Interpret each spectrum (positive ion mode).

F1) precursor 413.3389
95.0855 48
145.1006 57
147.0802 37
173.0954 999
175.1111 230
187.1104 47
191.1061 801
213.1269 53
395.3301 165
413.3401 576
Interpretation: C28H45O2+; most likely C28H44O2 as [M+H]+. No structure assigned. Elutes at 17.4 min.
Assigned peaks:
  95.0855 C7H11+
  145.1006 C11H13+
  173.0954 C12H13O+
  175.1111 C12H15O+
  191.1061 C12H15O2+
  213.1269 C15H17O+
  395.3301 C28H43O+
  413.3401 C28H45O2+ (precursor)
Ranked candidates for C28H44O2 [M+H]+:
  CC(C)C(C)CCC(C)C1CCC2C3=C(CCC21C)C1(C)CCC(O)CC1=CC3=O (in silico) 20%
  other 80%

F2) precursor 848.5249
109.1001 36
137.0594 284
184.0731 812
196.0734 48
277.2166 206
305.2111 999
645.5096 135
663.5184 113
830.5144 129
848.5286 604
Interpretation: No annotation. Elutes at 17.5 min.

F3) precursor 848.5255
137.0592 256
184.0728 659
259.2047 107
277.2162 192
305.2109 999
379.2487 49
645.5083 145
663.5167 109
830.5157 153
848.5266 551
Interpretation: Unknown. Elutes at 17.5 min.

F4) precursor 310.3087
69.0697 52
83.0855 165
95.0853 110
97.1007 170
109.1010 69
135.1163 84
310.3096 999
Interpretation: The ion is C20H40NO+. Elutes at 17.6 min.
Assigned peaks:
  69.0697 C5H9+
  83.0855 C6H11+
  95.0853 C7H11+
  97.1007 C7H13+
  109.1010 C8H13+
  135.1163 C10H15+
  310.3096 C20H40NO+ (precursor)

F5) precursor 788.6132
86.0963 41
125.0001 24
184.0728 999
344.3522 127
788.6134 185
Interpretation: C44H87NO8P+; most likely C44H86NO8P as [M+H]+. No structure assigned. Likely class: Glycerophospholipids. Elutes at 17.8 min.
Assigned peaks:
  86.0963 C5H12N+
  184.0728 C5H15NO4P+
  344.3522 C21H46NO2+
  788.6134 C44H87NO8P+ (precursor)

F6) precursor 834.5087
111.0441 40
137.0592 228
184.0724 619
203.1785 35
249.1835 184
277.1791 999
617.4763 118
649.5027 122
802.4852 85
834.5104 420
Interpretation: Not annotated. Elutes at 17.9 min.

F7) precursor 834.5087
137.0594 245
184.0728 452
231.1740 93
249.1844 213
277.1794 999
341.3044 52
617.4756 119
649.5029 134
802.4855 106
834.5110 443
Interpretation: Unknown. Elutes at 17.9 min.

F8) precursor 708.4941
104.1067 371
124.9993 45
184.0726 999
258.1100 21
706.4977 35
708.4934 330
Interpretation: Lipid: PC O-32:6 (C40H70NO7P, [M+H]+). Elutes at 18.0 min.
Assigned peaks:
  104.1067 C5H14NO+
  124.9993 C2H6O4P+
  184.0726 C5H15NO4P+
  708.4934 C40H71NO7P+ (precursor)

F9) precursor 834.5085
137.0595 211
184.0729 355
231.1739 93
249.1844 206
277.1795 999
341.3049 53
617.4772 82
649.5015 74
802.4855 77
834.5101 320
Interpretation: Not annotated. Elutes at 18.1 min.

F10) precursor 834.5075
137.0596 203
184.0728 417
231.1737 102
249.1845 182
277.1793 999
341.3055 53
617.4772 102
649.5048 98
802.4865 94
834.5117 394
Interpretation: Unknown. Elutes at 18.1 min.

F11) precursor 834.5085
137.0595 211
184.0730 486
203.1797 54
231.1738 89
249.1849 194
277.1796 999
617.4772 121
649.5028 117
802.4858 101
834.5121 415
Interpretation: No annotation. Elutes at 18.1 min.

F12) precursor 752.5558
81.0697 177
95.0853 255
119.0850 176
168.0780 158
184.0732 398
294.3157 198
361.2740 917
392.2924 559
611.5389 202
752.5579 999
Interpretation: The ion is C43H79NO7P+. Elutes at 18.2 min.
Assigned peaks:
  81.0697 C6H9+
  95.0853 C7H11+
  119.0850 C9H11+
  168.0780 C5H15NO3P+
  184.0732 C5H15NO4P+
  294.3157 C20H40N+
  361.2740 C23H37O3+
  392.2924 C20H43NO4P+
  611.5389 C41H71O3+
  752.5579 C43H79NO7P+ (precursor)

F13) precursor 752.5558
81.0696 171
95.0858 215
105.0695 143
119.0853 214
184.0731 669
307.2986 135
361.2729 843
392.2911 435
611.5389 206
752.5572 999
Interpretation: The ion is C43H79NO7P+. Elutes at 18.4 min.
Assigned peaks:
  81.0696 C6H9+
  95.0858 C7H11+
  105.0695 C8H9+
  119.0853 C9H11+
  184.0731 C5H15NO4P+
  361.2729 C23H37O3+
  392.2911 C24H40O4+•
  611.5389 C41H71O3+
  752.5572 C43H79NO7P+ (precursor)

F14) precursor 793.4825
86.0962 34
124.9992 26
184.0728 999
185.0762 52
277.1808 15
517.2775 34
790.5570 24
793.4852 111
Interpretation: Not annotated. Elutes at 18.6 min.

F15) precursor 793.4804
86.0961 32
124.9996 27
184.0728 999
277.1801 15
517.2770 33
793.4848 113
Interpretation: Unknown. Elutes at 18.6 min.

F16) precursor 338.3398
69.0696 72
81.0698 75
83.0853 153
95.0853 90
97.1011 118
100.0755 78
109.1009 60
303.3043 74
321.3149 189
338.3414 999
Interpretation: [M+H]+ of C22H43NO. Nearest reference: FA 22:1 amide; the fit is partial. Elutes at 18.7 min.
Assigned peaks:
  69.0696 C5H9+
  81.0698 C6H9+
  83.0853 C6H11+
  95.0853 C7H11+
  97.1011 C7H13+
  100.0755 C5H10NO+
  109.1009 C8H13+
  303.3043 C22H39+
  321.3149 C22H41O+
  338.3414 C22H44NO+ (precursor)

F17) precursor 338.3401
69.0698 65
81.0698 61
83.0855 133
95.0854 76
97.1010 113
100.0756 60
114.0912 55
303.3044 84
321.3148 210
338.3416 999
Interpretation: Lipid FA 22:1 amide (C22H43NO, [M+H]+), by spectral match. The chain is known only by its carbons and double bonds. Elutes at 19.0 min.
Assigned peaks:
  69.0698 C5H9+
  81.0698 C6H9+
  83.0855 C6H11+
  95.0854 C7H11+
  97.1010 C7H13+
  100.0756 C5H10NO+
  114.0912 C6H12NO+
  303.3044 C22H39+
  321.3148 C22H41O+
  338.3416 C22H44NO+ (precursor)

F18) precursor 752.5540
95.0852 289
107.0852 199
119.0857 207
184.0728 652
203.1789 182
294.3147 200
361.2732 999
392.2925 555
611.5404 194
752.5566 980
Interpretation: The ion is C43H79NO7P+. Elutes at 19.2 min.
Assigned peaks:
  95.0852 C7H11+
  107.0852 C8H11+
  119.0857 C9H11+
  184.0728 C5H15NO4P+
  203.1789 C15H23+
  294.3147 C20H40N+
  361.2732 C23H37O3+
  392.2925 C20H43NO4P+
  611.5404 C41H71O3+
  752.5566 C43H79NO7P+ (precursor)

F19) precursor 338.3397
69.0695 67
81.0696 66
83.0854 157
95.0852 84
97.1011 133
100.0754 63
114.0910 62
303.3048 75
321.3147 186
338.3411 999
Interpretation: C22H43NO, [M+H]+: FA 22:1 amide or an isomer (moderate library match). Elutes at 19.2 min.
Assigned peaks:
  69.0695 C5H9+
  81.0696 C6H9+
  83.0854 C6H11+
  95.0852 C7H11+
  97.1011 C7H13+
  100.0754 C5H10NO+
  114.0910 C6H12NO+
  303.3048 C22H39+
  321.3147 C22H41O+
  338.3411 C22H44NO+ (precursor)

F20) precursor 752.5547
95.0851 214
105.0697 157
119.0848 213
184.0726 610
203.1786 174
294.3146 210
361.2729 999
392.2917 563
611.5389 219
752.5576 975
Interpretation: The ion is C43H79NO7P+. Elutes at 19.2 min.
Assigned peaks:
  95.0851 C7H11+
  105.0697 C8H9+
  119.0848 C9H11+
  184.0726 C5H15NO4P+
  361.2729 C23H37O3+
  392.2917 C20H43NO4P+
  611.5389 C41H71O3+
  752.5576 C43H79NO7P+ (precursor)

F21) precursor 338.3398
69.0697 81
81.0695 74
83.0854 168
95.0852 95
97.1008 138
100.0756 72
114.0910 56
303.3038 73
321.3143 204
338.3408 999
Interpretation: [M+H]+ of C22H43NO. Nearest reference: FA 22:1 amide; the fit is partial. Elutes at 19.2 min.
Assigned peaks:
  69.0697 C5H9+
  81.0695 C6H9+
  83.0854 C6H11+
  95.0852 C7H11+
  97.1008 C7H13+
  100.0756 C5H10NO+
  114.0910 C6H12NO+
  303.3038 C22H39+
  321.3143 C22H41O+
  338.3408 C22H44NO+ (precursor)

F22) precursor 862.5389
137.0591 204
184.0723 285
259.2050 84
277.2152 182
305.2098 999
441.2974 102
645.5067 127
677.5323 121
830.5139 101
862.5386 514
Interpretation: Not annotated. Elutes at 19.4 min.

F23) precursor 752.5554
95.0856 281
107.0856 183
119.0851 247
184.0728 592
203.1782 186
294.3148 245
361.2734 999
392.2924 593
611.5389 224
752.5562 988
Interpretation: The ion is C43H79NO7P+. Elutes at 19.4 min.
Assigned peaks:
  95.0856 C7H11+
  107.0856 C8H11+
  119.0851 C9H11+
  184.0728 C5H15NO4P+
  294.3148 C20H40N+
  361.2734 C23H37O3+
  392.2924 C20H43NO4P+
  611.5389 C41H71O3+
  752.5562 C43H79NO7P+ (precursor)

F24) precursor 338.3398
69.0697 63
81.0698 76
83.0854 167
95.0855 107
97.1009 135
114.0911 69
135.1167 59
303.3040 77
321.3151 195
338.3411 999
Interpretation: C22H43NO, [M+H]+: FA 22:1 amide or an isomer (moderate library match). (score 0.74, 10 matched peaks). Elutes at 19.5 min.
Assigned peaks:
  69.0697 C5H9+
  81.0698 C6H9+
  83.0854 C6H11+
  95.0855 C7H11+
  97.1009 C7H13+
  114.0911 C6H12NO+
  135.1167 C10H15+
  303.3040 C22H39+
  321.3151 C22H41O+
  338.3411 C22H44NO+ (precursor)

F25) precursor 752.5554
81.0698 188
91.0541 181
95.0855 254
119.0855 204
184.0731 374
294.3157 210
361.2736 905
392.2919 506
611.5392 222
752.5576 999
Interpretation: The ion is C43H79NO7P+. Elutes at 19.6 min.
Assigned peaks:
  81.0698 C6H9+
  91.0541 C7H7+
  95.0855 C7H11+
  119.0855 C9H11+
  184.0731 C5H15NO4P+
  294.3157 C20H40N+
  361.2736 C23H37O3+
  392.2919 C20H43NO4P+
  611.5392 C41H71O3+
  752.5576 C43H79NO7P+ (precursor)

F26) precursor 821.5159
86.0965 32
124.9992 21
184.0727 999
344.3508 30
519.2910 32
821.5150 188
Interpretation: No confident match or formula. Elutes at 19.7 min.

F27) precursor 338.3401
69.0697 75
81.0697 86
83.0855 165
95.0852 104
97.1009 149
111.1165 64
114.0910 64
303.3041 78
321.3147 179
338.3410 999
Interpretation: [M+H]+ of C22H43NO. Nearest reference: FA 22:1 amide; the fit is partial. Elutes at 19.7 min.
Assigned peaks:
  69.0697 C5H9+
  81.0697 C6H9+
  83.0855 C6H11+
  95.0852 C7H11+
  97.1009 C7H13+
  111.1165 C8H15+
  114.0910 C6H12NO+
  303.3041 C22H39+
  321.3147 C22H41O+
  338.3410 C22H44NO+ (precursor)

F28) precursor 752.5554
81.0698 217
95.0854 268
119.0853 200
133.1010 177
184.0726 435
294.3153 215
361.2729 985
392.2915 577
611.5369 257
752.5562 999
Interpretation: The ion is C43H79NO7P+. Elutes at 19.7 min.
Assigned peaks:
  81.0698 C6H9+
  95.0854 C7H11+
  119.0853 C9H11+
  133.1010 C10H13+
  184.0726 C5H15NO4P+
  294.3153 C20H40N+
  361.2729 C23H37O3+
  392.2915 C20H43NO4P+
  752.5562 C43H79NO7P+ (precursor)

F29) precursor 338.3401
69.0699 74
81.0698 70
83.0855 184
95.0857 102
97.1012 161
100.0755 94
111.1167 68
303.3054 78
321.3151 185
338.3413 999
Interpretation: Level 3: C22H43NO | [M+H]+ | FA 22:1 amide or isomer. Elutes at 19.7 min.
Assigned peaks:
  69.0699 C5H9+
  81.0698 C6H9+
  83.0855 C6H11+
  95.0857 C7H11+
  97.1012 C7H13+
  100.0755 C5H10NO+
  111.1167 C8H15+
  303.3054 C22H39+
  321.3151 C22H41O+
  338.3413 C22H44NO+ (precursor)

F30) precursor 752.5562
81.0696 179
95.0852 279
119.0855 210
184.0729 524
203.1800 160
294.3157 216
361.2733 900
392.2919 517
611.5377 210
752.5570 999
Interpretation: The ion is C43H79NO7P+. Elutes at 19.9 min.
Assigned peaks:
  81.0696 C6H9+
  95.0852 C7H11+
  119.0855 C9H11+
  184.0729 C5H15NO4P+
  203.1800 C15H23+
  294.3157 C20H40N+
  361.2733 C23H37O3+
  392.2919 C20H43NO4P+
  752.5570 C43H79NO7P+ (precursor)

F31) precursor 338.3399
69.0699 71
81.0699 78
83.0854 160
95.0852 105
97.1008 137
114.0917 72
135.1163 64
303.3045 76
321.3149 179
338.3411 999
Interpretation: [M+H]+ of C22H43NO. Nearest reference: FA 22:1 amide; the fit is partial. Elutes at 19.9 min.
Assigned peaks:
  69.0699 C5H9+
  81.0699 C6H9+
  83.0854 C6H11+
  95.0852 C7H11+
  97.1008 C7H13+
  114.0917 C6H12NO+
  135.1163 C10H15+
  303.3045 C22H39+
  321.3149 C22H41O+
  338.3411 C22H44NO+ (precursor)

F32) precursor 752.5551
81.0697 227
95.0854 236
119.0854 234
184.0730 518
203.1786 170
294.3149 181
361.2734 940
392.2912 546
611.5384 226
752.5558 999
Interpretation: The ion is C43H79NO7P+. Elutes at 19.9 min.
Assigned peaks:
  81.0697 C6H9+
  95.0854 C7H11+
  119.0854 C9H11+
  184.0730 C5H15NO4P+
  294.3149 C20H40N+
  361.2734 C23H37O3+
  392.2912 C24H40O4+•
  611.5384 C41H71O3+
  752.5558 C43H79NO7P+ (precursor)

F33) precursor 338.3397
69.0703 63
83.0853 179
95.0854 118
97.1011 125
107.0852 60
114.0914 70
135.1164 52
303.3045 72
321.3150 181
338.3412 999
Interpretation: Tentative: FA 22:1 amide (C22H43NO, [M+H]+). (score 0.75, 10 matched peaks). Elutes at 19.9 min.
Assigned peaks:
  69.0703 C5H9+
  83.0853 C6H11+
  95.0854 C7H11+
  97.1011 C7H13+
  107.0852 C8H11+
  114.0914 C6H12NO+
  135.1164 C10H15+
  303.3045 C22H39+
  321.3150 C22H41O+
  338.3412 C22H44NO+ (precursor)

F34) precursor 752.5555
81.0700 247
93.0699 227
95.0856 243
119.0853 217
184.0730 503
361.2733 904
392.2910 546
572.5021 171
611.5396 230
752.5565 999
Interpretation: The ion is C43H79NO7P+. Elutes at 19.9 min.
Assigned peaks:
  81.0700 C6H9+
  93.0699 C7H9+
  95.0856 C7H11+
  119.0853 C9H11+
  184.0730 C5H15NO4P+
  361.2733 C23H37O3+
  392.2910 C24H40O4+•
  611.5396 C41H71O3+
  752.5565 C43H79NO7P+ (precursor)

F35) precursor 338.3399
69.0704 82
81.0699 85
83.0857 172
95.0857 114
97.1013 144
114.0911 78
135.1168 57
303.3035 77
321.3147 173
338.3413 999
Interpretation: Tentative: FA 22:1 amide (C22H43NO, [M+H]+). Double-bond position and branching are not determined. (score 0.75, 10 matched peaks). Elutes at 20.0 min.
Assigned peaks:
  69.0704 C5H9+
  81.0699 C6H9+
  83.0857 C6H11+
  95.0857 C7H11+
  97.1013 C7H13+
  114.0911 C6H12NO+
  135.1168 C10H15+
  321.3147 C22H41O+
  338.3413 C22H44NO+ (precursor)

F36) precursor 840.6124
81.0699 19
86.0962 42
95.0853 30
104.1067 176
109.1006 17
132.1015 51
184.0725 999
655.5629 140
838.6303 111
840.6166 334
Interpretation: Unassigned. Elutes at 20.0 min.

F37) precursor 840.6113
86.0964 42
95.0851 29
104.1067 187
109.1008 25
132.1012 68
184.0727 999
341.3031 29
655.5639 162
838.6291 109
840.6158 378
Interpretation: No confident match or formula. Elutes at 20.0 min.

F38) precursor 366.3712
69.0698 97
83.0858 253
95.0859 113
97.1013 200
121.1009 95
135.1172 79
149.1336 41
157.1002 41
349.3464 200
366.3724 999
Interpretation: The ion is C24H48NO+. Elutes at 20.1 min.
Assigned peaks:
  69.0698 C5H9+
  83.0858 C6H11+
  95.0859 C7H11+
  97.1013 C7H13+
  121.1009 C9H13+
  135.1172 C10H15+
  149.1336 C11H17+
  349.3464 C24H45O+
  366.3724 C24H48NO+ (precursor)

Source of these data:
Organism: Orbicella faveolata
Mass spectrometer: impact II
Preparation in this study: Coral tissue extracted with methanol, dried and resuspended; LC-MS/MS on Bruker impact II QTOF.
Sample metadata: setting: ECA; time: Summer; material: coral tissue extract
Project: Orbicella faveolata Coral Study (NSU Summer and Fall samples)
